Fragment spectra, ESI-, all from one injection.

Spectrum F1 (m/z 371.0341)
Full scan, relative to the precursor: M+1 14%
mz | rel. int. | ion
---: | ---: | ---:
58.038 | 2 | 
64.966 | 2 | 
74.023 | 4 | 
76.881 | 3 | 
131.036 | 4 | 
158.037 | 3 | 
166.018 | 3 | 
194.999 | 14 | 
196.991 | 32 | 
205.991 | 5 | 
206.999 | 100 | C9H5NO3S-•
234.994 | 29 | 
238.989 | 30 | C9H5NO5S-•
371.034 | 43 | C17H11N2O6S- (precursor)
Interpretation: Likely formula C17H12N2O6S ([M-H]-, ion C17H11N2O6S-). Likely class: Naphthalenes. Retention 267 s. Energy setting: 35.
Structure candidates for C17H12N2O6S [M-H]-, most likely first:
- 4-[(2-hydroxy-6-sulfonaphthalen-1-yl)diazenyl]benzoic acid, O=C(O)c1ccc(N=Nc2c(O)ccc3cc(S(=O)(=O)O)ccc23)cc1 (25%)
- 3-[(2-hydroxy-6-sulfonaphthalen-1-yl)diazenyl]benzoic acid, O=C(O)c1cccc(N=Nc2c(O)ccc3cc(S(=O)(=O)O)ccc23)c1 (4%)
- not listed (71%)

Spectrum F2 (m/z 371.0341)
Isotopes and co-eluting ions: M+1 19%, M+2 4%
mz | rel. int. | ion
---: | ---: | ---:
79.956 | 4 | 
131.037 | 3 | 
166.016 | 3 | 
194.999 | 12 | 
196.991 | 33 | 
198.972 | 2 | 
205.991 | 4 | 
206.999 | 100 | C9H5NO3S-•
210.994 | 4 | 
220.991 | 2 | 
222.994 | 2 | 
234.994 | 29 | 
238.989 | 25 | C9H5NO5S-•
247.087 | 2 | 
371.034 | 41 | C17H11N2O6S- (precursor)
Interpretation: Likely formula C17H12N2O6S ([M-H]-, ion C17H11N2O6S-). Retention 230 s. Energy setting: 35.
Structure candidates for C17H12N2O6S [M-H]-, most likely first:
- 4-[(2-hydroxy-6-sulfonaphthalen-1-yl)diazenyl]benzoic acid, O=C(O)c1ccc(N=Nc2c(O)ccc3cc(S(=O)(=O)O)ccc23)cc1 (25%)
- 3-[(2-hydroxy-6-sulfonaphthalen-1-yl)diazenyl]benzoic acid, O=C(O)c1cccc(N=Nc2c(O)ccc3cc(S(=O)(=O)O)ccc23)c1 (4%)
- not listed (71%)

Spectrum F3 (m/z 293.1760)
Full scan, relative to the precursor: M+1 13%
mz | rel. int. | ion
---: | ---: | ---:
71.013 | 10 | 
75.046 | 6 | C3H7O2-
174.092 | 8 | 
220.147 | 54 | C14H20O2-•
221.155 | 100 | C14H21O2-
236.105 | 87 | C13H16O4-•
Interpretation: Likely formula C17H26O4 ([M-H]-, ion C17H25O4-). Retention 1547 s. Energy setting: 35.
Structure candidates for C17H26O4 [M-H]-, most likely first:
- CC(C)(C)C1=CC(O)(CCC(=O)O)C=C(C(C)(C)C)C1=O (18%)
- CCOC(=O)C1=CC(O)(C(C)(C)C)C(=O)C(C(C)(C)C)=C1 (4%)
- (3,5-ditert-butyl-4-hydroxyphenyl) 3-hydroxypropanoate, CC(C)(C)c1cc(OC(=O)CCO)cc(C(C)(C)C)c1O (4%)
- not listed (74%)

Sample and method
Organism: Mus musculus
Acquired on: Thermo Q Exactive Orbitrap
Study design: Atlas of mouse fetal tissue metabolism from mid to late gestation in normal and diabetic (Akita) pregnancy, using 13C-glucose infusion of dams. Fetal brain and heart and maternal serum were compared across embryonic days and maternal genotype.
Sample: health: diabetic pregnancy (hyperglycemic); time: embryonic day 10; material: fetal heart; treatment: 13C-glucose infusion of dam for 3 hours; genotype: Akita diabetic dam
Title: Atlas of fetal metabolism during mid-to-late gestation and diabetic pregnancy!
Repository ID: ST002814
